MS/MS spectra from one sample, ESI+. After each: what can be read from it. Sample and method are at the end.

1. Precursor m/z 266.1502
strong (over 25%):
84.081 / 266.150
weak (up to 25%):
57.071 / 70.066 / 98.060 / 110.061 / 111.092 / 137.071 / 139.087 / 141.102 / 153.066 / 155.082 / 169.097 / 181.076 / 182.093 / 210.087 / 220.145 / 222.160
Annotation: Ion formula C13H20N3O3+; adduct and structure open. Estimated probability 0.98. Observed at 1.9 min.
Peak assignments: 266.150 C13H20N3O3+ precursor; 222.160 C12H20N3O+ (CO2 lost); 220.145 C12H18N3O+ (CH2O2 lost); 210.087 C9H12N3O3+ (C4H8 lost); 182.093 C8H12N3O2+ (C5H8O lost); 181.076 C12H9N2+ (CH11NO3 lost); 169.097 C8H13N2O2+ (C5H7NO lost); 155.082 C7H11N2O2+; 153.066 C7H9N2O2+; 141.102 C7H13N2O+; 139.087 C7H11N2O+; 137.071 C7H9N2O+; 111.092 C6H11N2+; 110.061 C6H8NO+; 98.060 C5H8NO+; 84.081 C5H10N+; 70.066 C4H8N+; 57.071 C4H9+

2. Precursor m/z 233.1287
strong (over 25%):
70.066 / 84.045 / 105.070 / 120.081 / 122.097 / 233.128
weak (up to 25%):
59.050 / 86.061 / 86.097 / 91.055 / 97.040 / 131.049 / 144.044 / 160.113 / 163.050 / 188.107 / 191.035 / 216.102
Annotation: C13H17N2O2+; most likely C13H16N2O2 as [M+H]+. No structure assigned. Estimated probability 0.75. Observed at 1.9 min.
Peak assignments: 233.128 C13H17N2O2+ precursor; 216.102 C13H14NO2+ (NH3 lost); 188.107 C12H14NO+ (CH3NO lost); 144.044 C9H6NO+ (C4H11NO lost); 131.049 C9H7O+; 122.097 C8H12N+; 120.081 C8H10N+; 105.070 C8H9+; 97.040 C4H5N2O+; 91.055 C7H7+; 86.097 C5H12N+; 86.061 C4H8NO+; 84.045 C4H6NO+; 70.066 C4H8N+; 59.050 C3H7O+

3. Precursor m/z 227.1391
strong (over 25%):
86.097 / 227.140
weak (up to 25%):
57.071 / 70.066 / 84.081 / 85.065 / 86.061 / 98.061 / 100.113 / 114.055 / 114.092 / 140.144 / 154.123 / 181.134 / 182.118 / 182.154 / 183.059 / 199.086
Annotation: C11H19N2O3+; most likely C11H18N2O3 as [M+H]+. No structure assigned. Estimated probability 0.81. Observed at 1.9 min.
Possible structures for C11H18N2O3 [M+H]+ (probability): cyclo(L-Leu-L-4-Hyp), CC(C)CC1NC(=O)C2CC(O)CN2C1=O (0.15); CC(C)CC1NC(=O)C2C(O)CCN2C1=O (0.11); CCC(C)C1NC(=O)C2CC(O)CN2C1=O (0.06); CCC(C)C1NC(=O)C2C(O)CCN2C1=O (0.04); CC(C)CC1N=C(O)C2CCC(O)N2C1=O (0.03); other (0.61)
Peak assignments: 227.140 C11H19N2O3+ precursor; 181.134 C10H17N2O+ (CH2O2 lost); 140.144 C9H18N+ (C2HNO3 lost); 114.092 C6H12NO+; 114.055 C5H8NO2+; 100.113 C6H14N+; 98.061 C5H8NO+; 86.097 C5H12N+; 86.061 C4H8NO+; 85.065 C5H9O+; 70.066 C4H8N+

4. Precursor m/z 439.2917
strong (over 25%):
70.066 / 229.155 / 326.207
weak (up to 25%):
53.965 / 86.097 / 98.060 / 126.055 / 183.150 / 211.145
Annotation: C22H39N4O5+; most likely C22H38N4O5 as [M+H]+. No structure assigned. Estimated probability 1.00. Observed at 1.9 min.
Possible structures for C22H38N4O5 [M+H]+ (probability): CC(C)CC(N)C(=O)N1CCCC1C(=O)N1CCCC1C(=O)NC(CC(C)C)C(=O)O (0.04); CCC(C)C(NC(=O)C1CCCN1C(=O)C1CCCN1C(=O)C(N)CC(C)C)C(=O)O (in silico) (0.04); CCC(C)C(N)C(=O)N1CCCC1C(=O)N1CCCC1C(=O)NC(C(=O)O)C(C)CC (in silico) (0.03); CCC(C)C(N)C(=O)N1CCCC1C(=O)N1CCCC1C(=O)NC(CC(C)C)C(=O)O (in silico) (0.03); other (0.86)
Peak assignments: 326.207 C16H28N3O4+; 229.155 C11H21N2O3+; 211.145 C11H19N2O2+; 183.150 C10H19N2O+; 126.055 C6H8NO2+; 98.060 C5H8NO+; 86.097 C5H12N+; 70.066 C4H8N+

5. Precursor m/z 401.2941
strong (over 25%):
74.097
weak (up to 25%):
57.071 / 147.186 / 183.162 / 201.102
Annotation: No confident match or formula. Observed at 1.9 min.

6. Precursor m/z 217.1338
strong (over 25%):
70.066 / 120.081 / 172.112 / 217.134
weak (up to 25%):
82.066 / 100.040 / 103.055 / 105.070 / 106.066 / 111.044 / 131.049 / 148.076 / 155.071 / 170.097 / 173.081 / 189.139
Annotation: Ion formula C13H17N2O+; adduct and structure open. Possibly formed in the source. Estimated probability 1.00. Observed at 1.9 min.
Peak assignments: 217.134 C13H17N2O+ precursor; 189.139 C12H17N2+ (CO lost); 172.112 C12H14N+ (CH3NO lost); 148.076 C9H10NO+ (C4H7N lost); 120.081 C8H10N+ (C5H7NO lost); 105.070 C8H9+; 82.066 C5H8N+; 70.066 C4H8N+

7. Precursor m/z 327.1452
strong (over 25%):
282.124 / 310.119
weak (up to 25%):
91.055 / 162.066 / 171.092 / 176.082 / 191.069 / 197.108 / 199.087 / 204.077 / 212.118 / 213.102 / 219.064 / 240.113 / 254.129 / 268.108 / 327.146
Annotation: C17H19N4O3+; most likely C17H18N4O3 as [M+H]+. No structure assigned. Estimated probability 0.98. Observed at 1.9 min.
Peak assignments: 327.146 C17H19N4O3+ precursor; 310.119 C17H16N3O3+ (NH3 lost); 282.124 C16H16N3O2+ (CH3NO lost); 268.108 C15H14N3O2+ (C2H5NO lost); 254.129 C15H16N3O+ (C2H3NO2 lost); 213.102 C13H13N2O+; 204.077 C10H10N3O2+; 191.069 C9H9N3O2+•; 176.082 C9H10N3O+; 91.055 C7H7+

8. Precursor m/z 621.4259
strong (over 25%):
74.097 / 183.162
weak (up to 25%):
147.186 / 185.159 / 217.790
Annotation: No confident match or formula. Observed at 1.9 min.

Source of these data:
Source: Bacillus subtilis
This injection: treatment: sulfadimethoxine
Study: ChemProp2-Xenobiotic Metabolism
Tags: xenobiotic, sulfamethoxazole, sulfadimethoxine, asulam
